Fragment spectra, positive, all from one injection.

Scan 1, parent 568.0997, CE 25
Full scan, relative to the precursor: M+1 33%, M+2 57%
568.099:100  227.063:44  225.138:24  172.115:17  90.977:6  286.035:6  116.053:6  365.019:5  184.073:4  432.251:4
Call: Unassigned. RT 3.6 min.

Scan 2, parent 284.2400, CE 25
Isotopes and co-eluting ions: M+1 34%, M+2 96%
284.240:100[C17H34NS+ (precursor)]  116.053:19[C5H10NS+ (C12H24 lost)]  238.252:15  267.216:6  250.252:5  98.096:5[C6H12N+ (C11H22S lost)]  224.237:4[C15H30N+ (C2H4S lost)]  83.086:3[C6H11+]  95.086:3[C7H11+ (C10H23NS lost)]  81.070:3[C6H9+]
Call: Ion formula C17H34NS+; adduct and structure open. RT 2.6 min.

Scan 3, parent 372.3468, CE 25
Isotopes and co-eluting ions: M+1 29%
88.076:100[C4H10NO+]  372.346:98[C22H46NO3+ (precursor)]  311.294:53[C20H39O2+ (C2H7NO lost)]  106.086:24[C4H12NO2+]  213.964:3  354.211:3  90.977:3
Call: Likely formula C22H45NO3 ([M+H]+, ion C22H46NO3+). Likely class: Fatty Acyls. RT 3.0 min.
Possible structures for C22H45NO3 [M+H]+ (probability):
  N,N-bis(2-hydroxyethyl)octadecanamide, CCCCCCCCCCCCCCCCCC(=O)N(CCO)CCO (0.28)
  2-(2-hydroxyethylamino)ethyl octadecanoate, CCCCCCCCCCCCCCCCCC(=O)OCCNCCO (0.24)
  other (0.48)

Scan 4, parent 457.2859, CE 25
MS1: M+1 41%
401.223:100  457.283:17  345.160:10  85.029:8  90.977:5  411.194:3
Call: No confident match or formula. RT 3.9 min.

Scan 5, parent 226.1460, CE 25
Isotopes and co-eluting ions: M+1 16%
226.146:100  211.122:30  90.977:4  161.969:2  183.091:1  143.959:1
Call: No annotation. RT 2.4 min.

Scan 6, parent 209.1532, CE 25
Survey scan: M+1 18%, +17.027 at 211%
209.153:100[C13H21O2+ (precursor)]  95.086:47[C7H11+ (C6H10O2 lost)]  81.070:45[C6H9+ (C7H12O2 lost)]  173.132:45[C13H17+ (2 H2O lost)]  191.143:28[C13H19O+ (H2O lost)]  149.023:26  107.086:22[C8H11+ (C5H10O2 lost)]  149.132:18[C11H17+ (C2H4O2 lost)]  93.070:15[C7H9+ (C6H12O2 lost)]  163.148:14[C12H19+ (CH2O2 lost)]
Call: Ion formula C13H21O2+; adduct and structure open. RT 3.1 min.

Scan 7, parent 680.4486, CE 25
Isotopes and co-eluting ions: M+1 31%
184.073:100[C5H15NO4P+]  680.451:11[C34H67NO10P+ (precursor)]  86.097:2
Call: Ion formula C34H67NO10P+; adduct and structure open. Likely class: Glycerophospholipids. RT 2.8 min.

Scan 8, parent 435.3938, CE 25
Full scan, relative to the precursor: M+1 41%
171.149:100[C9H19N2O+]  154.122:81[C9H16NO+]  169.026:23  435.395:6[C27H51N2O2+ (precursor)]  418.368:5[C27H48NO2+ (NH3 lost)]  113.000:4  109.101:2  90.977:2
Call: Ion formula C27H51N2O2+; adduct and structure open. RT 2.5 min.

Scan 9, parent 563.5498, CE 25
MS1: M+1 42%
282.279:100[C18H36NO+]  247.242:28[C18H31+]  265.252:28[C18H33O+]  97.102:13[C7H13+]  83.086:9[C6H11+]  135.117:8[C10H15+]  111.117:8[C8H15+]  95.086:8[C7H11+]  149.132:7[C11H17+]  109.101:6[C8H13+]
Call: Ion formula C36H71N2O2+; adduct and structure open. RT 2.9 min.

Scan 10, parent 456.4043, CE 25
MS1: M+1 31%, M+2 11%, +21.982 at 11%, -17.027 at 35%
456.405:100[C27H54NO4+ (precursor)]  85.029:45[C4H5O2+]  397.331:8[C24H45O4+ (C3H9N lost)]  90.977:4  213.875:3  415.208:2  296.949:1  262.922:1  205.006:1
Call: Ion formula C27H54NO4+; adduct and structure open. Likely class: Fatty Acyls. RT 4.0 min.

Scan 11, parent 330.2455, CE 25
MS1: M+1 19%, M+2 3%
330.245:100[C18H36NO2S+ (precursor)]  226.252:25[C15H32N+ (C3H4O2S lost)]  313.219:17[C18H33O2S+ (NH3 lost)]  284.240:16[C17H34NS+ (CH2O2 lost)]  95.086:9[C7H11+]  81.070:6[C6H9+]  109.101:6[C8H13+]  241.198:6[C15H29S+ (C3H7NO2 lost)]  83.086:5[C6H11+]  87.027:4[C4H7S+]
Call: Likely formula C18H35NO2S ([M+H]+, ion C18H36NO2S+). Likely class: Carboxylic acids and derivatives. RT 2.7 min.
Possible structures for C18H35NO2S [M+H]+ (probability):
  CCCCCCCCCCCCCCC1NC(C(=O)O)CS1 (in silico) (0.20)
  other (0.80)

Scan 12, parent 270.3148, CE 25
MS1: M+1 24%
270.315:100[C18H40N+ (precursor)]  85.102:6[C6H13+ (C12H27N lost)]  252.204:2
Call: Ion formula C18H40N+; adduct and structure open. Likely class: Organonitrogen compounds. RT 2.9 min.

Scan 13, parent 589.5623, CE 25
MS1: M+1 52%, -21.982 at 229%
306.277:100[C18H37NNaO+]  90.977:50  301.809:16  288.923:14  220.933:14  278.865:10  80.948:9  272.215:8  301.934:8  332.987:8
Call: Ion formula C36H74N2NaO2+; adduct and structure open. This ion alone may not settle the call. RT 4.2 min.

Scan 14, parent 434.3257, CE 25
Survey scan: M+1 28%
434.328:100[C26H44NO4+ (precursor)]  416.315:83[C26H42NO3+ (H2O lost)]  149.023:59[C8H5O3+]  220.934:24  167.034:23[C8H7O4+]  90.977:22  111.117:20[C8H15+]  288.921:9  320.829:8  214.143:7
Call: Ion formula C26H44NO4+; adduct and structure open. RT 3.9 min.

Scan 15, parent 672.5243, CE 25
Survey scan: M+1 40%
133.086:100[C6H13O3+]  89.060:88[C4H9O2+]  177.112:36[C8H17O4+]  489.354:34  459.280:31[C20H43O11+]  613.347:21  221.138:6[C10H21O5+]  87.044:6[C4H7O2+]  672.525:5[C34H74NO11+ (precursor)]  86.097:5
Call: Likely formula C34H70O11 ([M+NH4]+, ion C34H74NO11+). Likely class: Organooxygen compounds. RT 2.4 min.
Possible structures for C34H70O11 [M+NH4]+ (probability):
  CCCCCCCCCCCCCCOCCOCCOCCOCCOCCOCCOCCOCCOCCOCCO (0.28)
  CCCCCCCCCCCCC(C)OCCOCCOCCOCCOCCOCCOCCOCCOCCOCCO (in silico) (0.05)
  other (0.67)

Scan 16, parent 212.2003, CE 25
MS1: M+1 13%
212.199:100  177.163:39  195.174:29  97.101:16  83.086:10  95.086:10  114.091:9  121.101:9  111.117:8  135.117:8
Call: Unknown. RT 3.0 min.

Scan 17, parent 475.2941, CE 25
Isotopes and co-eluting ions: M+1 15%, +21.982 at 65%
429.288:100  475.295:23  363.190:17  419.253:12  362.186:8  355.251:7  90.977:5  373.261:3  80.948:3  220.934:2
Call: Unknown. RT 3.5 min.

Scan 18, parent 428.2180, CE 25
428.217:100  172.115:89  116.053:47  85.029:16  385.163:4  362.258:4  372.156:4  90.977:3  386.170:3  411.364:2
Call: No annotation. RT 2.5 min.

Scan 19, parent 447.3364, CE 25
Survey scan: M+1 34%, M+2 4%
185.107:100[C12H13N2+]  447.336:92[C30H43N2O+ (precursor)]  183.091:11[C12H11N2+]  95.086:6[C7H11+]  81.070:4[C6H9+]  184.099:4  295.180:4  109.101:4  281.165:3  309.194:3
Call: Likely formula C30H42N2O ([M+H]+, ion C30H43N2O+). Likely class: Benzene and substituted derivatives. RT 3.7 min.

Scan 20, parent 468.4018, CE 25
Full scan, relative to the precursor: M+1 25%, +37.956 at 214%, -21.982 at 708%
468.402:100[C26H55NNaO4+ (precursor)]  133.101:7[C10H13+]  134.104:3  327.289:2[C20H39O3+ (C6H16NNaO lost)]  105.070:2[C8H9+]  283.174:1  90.977:1  95.086:1[C7H11+]  109.101:1[C8H13+]  194.936:1
Call: Ion formula C26H55NNaO4+; adduct and structure open. This ion alone may not settle the call. RT 2.4 min.

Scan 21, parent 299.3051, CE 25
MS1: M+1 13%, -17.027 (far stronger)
282.279:100[C18H36NO+ (NH3 lost)]  247.242:27  265.252:24  271.143:23  97.102:14[C7H13+]  83.086:13[C6H11+]  95.086:13[C7H11+]  234.960:12  111.117:12[C8H15+ (C10H24N2O lost)]  216.951:11
Call: Ion formula C18H39N2O+; adduct and structure open. RT 2.9 min.

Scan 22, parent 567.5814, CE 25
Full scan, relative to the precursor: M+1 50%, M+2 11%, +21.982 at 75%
284.294:100[C18H38NO+]
Call: Ion formula C36H75N2O2+; adduct and structure open. RT 4.1 min.

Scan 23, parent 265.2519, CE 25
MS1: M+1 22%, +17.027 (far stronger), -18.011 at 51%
265.252:100[C18H33O+ (precursor)]  247.242:30[C18H31+ (H2O lost)]  97.101:19[C7H13+ (C11H20O lost)]  83.086:16[C6H11+ (C12H22O lost)]  95.086:15[C7H11+ (C11H22O lost)]  135.117:13[C10H15+ (C8H18O lost)]  109.101:11[C8H13+ (C10H20O lost)]  81.070:11[C6H9+ (C12H24O lost)]  121.101:10[C9H13+ (C9H20O lost)]  111.117:10[C8H15+ (C10H18O lost)]
Call: Ion formula C18H33O+; adduct and structure open. Likely class: Fatty Acyls. RT 3.0 min.

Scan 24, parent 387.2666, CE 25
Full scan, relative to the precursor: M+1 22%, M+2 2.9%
387.267:100[C20H39N2O3S+ (precursor)]  284.240:28[C17H34NS+ (C3H5NO3 lost)]  370.240:24[C20H36NO3S+ (NH3 lost)]  284.259:24[C17H34NO2+ (C3H5NOS lost)]  226.252:20[C15H32N+ (C5H7NO3S lost)]  130.050:10[C5H8NO3+]  162.022:8[C5H8NO3S+]  112.039:6[C5H6NO2+]  241.198:6[C15H29S+ (C5H10N2O3 lost)]  267.214:4[C17H31S+ (C3H8N2O3 lost)]
Call: Likely formula C20H38N2O3S ([M+H]+, ion C20H39N2O3S+). RT 2.6 min.
Possible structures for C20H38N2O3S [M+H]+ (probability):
  CCCCCCCCCCCCCCC1NC(C(=O)NCC(=O)O)CS1 (in silico) (0.19)
  other (0.81)

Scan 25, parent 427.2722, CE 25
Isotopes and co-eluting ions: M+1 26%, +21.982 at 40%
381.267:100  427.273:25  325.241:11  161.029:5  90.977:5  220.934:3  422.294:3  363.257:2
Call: Unassigned. RT 4.2 min.

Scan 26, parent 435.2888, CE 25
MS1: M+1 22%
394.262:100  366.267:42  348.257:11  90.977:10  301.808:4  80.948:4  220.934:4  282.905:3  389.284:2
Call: No confident match or formula. RT 4.3 min.

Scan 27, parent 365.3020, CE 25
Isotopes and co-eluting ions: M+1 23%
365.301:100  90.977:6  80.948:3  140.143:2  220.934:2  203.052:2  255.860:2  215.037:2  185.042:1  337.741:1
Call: No annotation. RT 4.1 min.

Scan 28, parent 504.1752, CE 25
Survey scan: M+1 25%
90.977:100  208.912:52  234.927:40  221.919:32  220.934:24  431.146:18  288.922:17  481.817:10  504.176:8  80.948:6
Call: Not annotated. RT 3.8 min.

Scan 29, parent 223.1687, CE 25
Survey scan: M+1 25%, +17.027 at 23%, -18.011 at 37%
223.168:100[C14H23O2+ (precursor)]  205.158:38[C14H21O+ (H2O lost)]  187.148:26[C14H19+ (2 H2O lost)]  121.101:17[C9H13+ (C5H10O2 lost)]  95.086:17[C7H11+ (C7H12O2 lost)]  159.969:17  107.086:16[C8H11+ (C6H12O2 lost)]  90.977:16  81.070:16[C6H9+ (C8H14O2 lost)]  158.972:16
Call: Ion formula C14H23O2+; adduct and structure open. RT 3.5 min.

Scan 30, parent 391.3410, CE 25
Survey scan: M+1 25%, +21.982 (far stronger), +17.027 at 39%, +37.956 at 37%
75.045:100[C3H7O2+]  149.023:65  131.070:45[C6H11O3+]  85.102:44[C6H13+]  149.081:36[C6H13O4+]  133.086:21  167.091:21[C6H15O5+]  119.070:19[C5H11O3+]  90.977:19  93.055:18[C3H9O3+]
Call: Likely formula C22H46O5 ([M+H]+, ion C22H47O5+). Likely class: Glycerolipids. RT 3.5 min.
Possible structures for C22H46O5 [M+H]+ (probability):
  CC(C)CCCC(C)CCCC(C)CCCOCC(O)COCC(O)CO (0.24)
  3-(3-hexadecoxy-2-hydroxypropoxy)propane-1,2-diol, CCCCCCCCCCCCCCCCOCC(O)COCC(O)CO (0.21)
  3-(2-hexadecoxy-3-hydroxypropoxy)propane-1,2-diol, CCCCCCCCCCCCCCCCOC(CO)COCC(O)CO (0.04)
  other (0.51)

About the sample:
Species: Homo sapiens
MS platform: ABI Sciex 6600 TripleTOF
This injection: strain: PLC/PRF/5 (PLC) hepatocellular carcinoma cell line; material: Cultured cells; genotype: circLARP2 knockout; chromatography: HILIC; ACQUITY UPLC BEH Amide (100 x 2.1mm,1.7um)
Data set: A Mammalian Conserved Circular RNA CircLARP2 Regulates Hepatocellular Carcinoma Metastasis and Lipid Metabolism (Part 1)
